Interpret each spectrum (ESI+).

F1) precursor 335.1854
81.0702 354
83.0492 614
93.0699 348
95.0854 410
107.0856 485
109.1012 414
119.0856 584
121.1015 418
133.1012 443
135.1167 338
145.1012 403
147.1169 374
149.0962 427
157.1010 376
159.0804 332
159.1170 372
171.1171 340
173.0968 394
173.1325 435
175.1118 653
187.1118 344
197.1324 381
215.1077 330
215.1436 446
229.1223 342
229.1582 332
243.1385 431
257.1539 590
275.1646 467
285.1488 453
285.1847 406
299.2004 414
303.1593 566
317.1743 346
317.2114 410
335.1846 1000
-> Composition C19H27O5+; not identified further. Retention time: 584 s.

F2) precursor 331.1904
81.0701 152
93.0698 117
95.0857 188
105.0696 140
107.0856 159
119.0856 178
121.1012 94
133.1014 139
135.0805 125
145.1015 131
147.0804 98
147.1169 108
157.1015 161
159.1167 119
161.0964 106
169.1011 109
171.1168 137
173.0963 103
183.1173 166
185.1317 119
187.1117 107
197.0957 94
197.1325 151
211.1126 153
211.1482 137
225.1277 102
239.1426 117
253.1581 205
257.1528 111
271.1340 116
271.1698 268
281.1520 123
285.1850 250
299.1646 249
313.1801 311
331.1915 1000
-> Composition C20H27O4+; not identified further. Retention time: 584 s.

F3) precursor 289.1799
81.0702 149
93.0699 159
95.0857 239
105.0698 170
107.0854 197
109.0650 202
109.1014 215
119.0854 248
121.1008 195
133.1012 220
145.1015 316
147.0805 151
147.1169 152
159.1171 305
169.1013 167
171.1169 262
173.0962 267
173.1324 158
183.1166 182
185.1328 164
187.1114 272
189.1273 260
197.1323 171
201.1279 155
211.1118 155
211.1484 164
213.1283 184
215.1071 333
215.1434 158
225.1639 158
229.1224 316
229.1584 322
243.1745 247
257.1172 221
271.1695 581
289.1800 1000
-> Composition C18H25O3+; not identified further. Retention time: 585 s.

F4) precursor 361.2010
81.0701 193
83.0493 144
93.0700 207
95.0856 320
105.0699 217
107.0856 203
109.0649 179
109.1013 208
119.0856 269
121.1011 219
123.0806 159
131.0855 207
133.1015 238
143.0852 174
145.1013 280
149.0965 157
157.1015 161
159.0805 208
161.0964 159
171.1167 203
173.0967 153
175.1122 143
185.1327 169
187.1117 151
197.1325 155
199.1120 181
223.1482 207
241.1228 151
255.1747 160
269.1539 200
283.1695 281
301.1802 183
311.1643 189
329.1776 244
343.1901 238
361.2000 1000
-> Composition C21H29O5+; not identified further. Retention time: 585 s.

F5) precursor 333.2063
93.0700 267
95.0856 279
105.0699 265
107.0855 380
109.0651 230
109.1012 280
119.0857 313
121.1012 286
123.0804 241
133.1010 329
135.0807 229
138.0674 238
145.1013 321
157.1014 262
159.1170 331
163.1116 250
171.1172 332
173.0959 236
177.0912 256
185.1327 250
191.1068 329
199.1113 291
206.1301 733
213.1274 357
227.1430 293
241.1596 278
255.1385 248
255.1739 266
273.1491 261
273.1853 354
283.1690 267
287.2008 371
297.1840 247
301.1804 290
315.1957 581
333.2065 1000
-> Composition C20H29O4+; not identified further. Retention time: 590 s.

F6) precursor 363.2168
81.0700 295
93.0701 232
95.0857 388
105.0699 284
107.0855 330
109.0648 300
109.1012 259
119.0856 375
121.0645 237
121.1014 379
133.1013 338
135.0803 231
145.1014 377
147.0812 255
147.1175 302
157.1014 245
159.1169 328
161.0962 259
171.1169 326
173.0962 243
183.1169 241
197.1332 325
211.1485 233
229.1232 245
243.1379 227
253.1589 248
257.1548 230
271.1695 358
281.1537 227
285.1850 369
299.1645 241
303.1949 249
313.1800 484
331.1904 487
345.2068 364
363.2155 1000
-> Composition C21H31O5+; not identified further. Retention time: 591 s.

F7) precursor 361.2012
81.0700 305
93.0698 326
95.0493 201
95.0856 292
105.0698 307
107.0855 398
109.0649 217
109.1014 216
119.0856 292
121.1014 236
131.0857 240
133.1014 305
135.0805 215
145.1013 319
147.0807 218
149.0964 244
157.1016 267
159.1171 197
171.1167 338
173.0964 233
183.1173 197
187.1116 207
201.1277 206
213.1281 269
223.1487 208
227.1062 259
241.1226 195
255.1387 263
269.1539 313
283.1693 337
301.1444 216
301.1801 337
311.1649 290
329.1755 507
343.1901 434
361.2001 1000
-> Composition C21H29O5+; not identified further. Retention time: 592 s.

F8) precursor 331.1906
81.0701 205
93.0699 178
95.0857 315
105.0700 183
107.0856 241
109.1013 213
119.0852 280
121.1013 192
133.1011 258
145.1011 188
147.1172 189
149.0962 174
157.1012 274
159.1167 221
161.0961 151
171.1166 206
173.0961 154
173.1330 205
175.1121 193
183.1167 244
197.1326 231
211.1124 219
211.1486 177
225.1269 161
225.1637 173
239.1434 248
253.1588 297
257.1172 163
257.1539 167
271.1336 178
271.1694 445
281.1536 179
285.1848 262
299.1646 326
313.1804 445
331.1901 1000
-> Composition C20H27O4+; not identified further. Retention time: 594 s.

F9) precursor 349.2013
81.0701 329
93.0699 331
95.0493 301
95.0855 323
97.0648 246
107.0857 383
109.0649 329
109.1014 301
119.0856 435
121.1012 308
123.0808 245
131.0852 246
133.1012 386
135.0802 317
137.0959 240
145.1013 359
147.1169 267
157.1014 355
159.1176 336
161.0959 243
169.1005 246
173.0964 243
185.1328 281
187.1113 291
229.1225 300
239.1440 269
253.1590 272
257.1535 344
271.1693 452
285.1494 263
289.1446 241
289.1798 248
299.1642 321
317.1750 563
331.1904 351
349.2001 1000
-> Composition C20H29O5+; not identified further. Retention time: 594 s.

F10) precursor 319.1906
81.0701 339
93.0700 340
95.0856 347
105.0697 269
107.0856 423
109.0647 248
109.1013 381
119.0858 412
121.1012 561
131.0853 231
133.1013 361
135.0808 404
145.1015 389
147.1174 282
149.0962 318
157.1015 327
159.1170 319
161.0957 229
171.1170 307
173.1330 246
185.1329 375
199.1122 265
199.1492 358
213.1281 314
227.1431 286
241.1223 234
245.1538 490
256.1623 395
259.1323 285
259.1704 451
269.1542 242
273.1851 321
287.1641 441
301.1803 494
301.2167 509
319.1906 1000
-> Composition C19H27O4+; not identified further. Retention time: 594 s.

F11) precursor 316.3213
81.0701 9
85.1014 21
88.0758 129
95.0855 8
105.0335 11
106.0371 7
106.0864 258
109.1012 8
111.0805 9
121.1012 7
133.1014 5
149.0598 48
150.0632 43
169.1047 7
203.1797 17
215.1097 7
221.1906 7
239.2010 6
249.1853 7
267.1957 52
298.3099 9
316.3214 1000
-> Composition C19H42NO2+; not identified further. Retention time: 598 s.

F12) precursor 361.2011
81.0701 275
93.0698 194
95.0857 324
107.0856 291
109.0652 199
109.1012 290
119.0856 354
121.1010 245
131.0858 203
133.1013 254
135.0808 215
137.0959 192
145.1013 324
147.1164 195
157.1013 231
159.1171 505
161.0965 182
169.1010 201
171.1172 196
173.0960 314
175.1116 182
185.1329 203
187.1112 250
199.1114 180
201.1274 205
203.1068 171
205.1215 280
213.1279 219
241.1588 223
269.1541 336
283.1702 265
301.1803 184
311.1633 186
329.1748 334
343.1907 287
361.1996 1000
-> Composition C21H29O5+; not identified further. Retention time: 599 s.

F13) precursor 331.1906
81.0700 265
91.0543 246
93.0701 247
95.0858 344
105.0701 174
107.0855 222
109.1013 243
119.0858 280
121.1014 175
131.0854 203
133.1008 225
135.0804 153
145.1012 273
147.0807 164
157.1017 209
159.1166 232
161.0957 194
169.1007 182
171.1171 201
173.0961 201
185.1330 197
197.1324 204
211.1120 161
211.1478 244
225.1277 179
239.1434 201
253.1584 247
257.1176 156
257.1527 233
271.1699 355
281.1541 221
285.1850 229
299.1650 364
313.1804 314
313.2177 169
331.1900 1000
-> Composition C20H27O4+; not identified further. Retention time: 603 s.

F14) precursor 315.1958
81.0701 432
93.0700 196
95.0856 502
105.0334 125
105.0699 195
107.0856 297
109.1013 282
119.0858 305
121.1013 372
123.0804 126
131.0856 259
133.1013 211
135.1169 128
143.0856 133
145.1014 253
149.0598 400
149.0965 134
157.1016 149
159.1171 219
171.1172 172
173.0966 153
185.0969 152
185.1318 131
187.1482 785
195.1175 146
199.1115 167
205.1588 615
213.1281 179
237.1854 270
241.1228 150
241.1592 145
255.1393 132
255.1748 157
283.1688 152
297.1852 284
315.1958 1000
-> Composition C20H27O3+; not identified further. Retention time: 604 s.

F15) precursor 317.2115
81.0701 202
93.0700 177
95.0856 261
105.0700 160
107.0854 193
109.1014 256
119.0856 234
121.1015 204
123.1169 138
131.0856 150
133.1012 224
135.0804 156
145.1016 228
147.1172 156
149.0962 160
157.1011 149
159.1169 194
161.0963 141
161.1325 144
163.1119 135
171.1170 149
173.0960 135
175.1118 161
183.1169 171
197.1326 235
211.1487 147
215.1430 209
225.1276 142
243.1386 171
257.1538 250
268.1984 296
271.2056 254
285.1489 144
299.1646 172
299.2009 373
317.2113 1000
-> Composition C20H29O3+; not identified further. Retention time: 604 s.

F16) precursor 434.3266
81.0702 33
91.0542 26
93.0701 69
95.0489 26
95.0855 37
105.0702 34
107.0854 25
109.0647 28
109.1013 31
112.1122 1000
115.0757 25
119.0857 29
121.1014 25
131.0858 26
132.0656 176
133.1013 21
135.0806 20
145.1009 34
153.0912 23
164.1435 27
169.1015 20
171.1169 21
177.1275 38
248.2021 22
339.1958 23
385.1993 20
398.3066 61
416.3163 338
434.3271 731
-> Composition C26H44NO4+; not identified further. Likely class: Steroids and steroid derivatives. Retention time: 605 s.

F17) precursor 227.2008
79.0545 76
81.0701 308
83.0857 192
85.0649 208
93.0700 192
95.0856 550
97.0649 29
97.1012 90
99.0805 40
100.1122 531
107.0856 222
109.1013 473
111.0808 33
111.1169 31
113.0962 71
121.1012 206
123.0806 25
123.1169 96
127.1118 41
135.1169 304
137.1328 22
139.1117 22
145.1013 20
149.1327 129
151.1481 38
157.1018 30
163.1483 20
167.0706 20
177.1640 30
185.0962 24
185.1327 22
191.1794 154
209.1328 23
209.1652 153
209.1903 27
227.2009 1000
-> Likely formula C14H26O2 ([M+H]+, ion C14H27O2+). Retention time: 605 s.

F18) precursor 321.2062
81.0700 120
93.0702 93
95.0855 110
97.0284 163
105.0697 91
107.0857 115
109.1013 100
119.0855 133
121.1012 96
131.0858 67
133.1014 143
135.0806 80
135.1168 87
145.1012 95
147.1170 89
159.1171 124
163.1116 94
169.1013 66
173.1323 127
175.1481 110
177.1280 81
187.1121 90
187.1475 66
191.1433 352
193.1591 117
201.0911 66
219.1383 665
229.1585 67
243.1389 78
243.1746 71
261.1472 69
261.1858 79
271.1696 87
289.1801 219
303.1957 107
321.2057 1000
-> Composition C19H29O4+; not identified further. Retention time: 606 s.

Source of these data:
Source given for the study: environmental samples
Acquired on: Q Exactive
Study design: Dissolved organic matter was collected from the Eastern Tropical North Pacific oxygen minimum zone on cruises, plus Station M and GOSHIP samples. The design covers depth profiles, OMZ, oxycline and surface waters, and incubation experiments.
Extract: solid phase extraction (PPL), methanol
Material: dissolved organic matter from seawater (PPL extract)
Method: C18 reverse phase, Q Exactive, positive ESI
Data set: Lab ETNP 2017 and 2018
Repository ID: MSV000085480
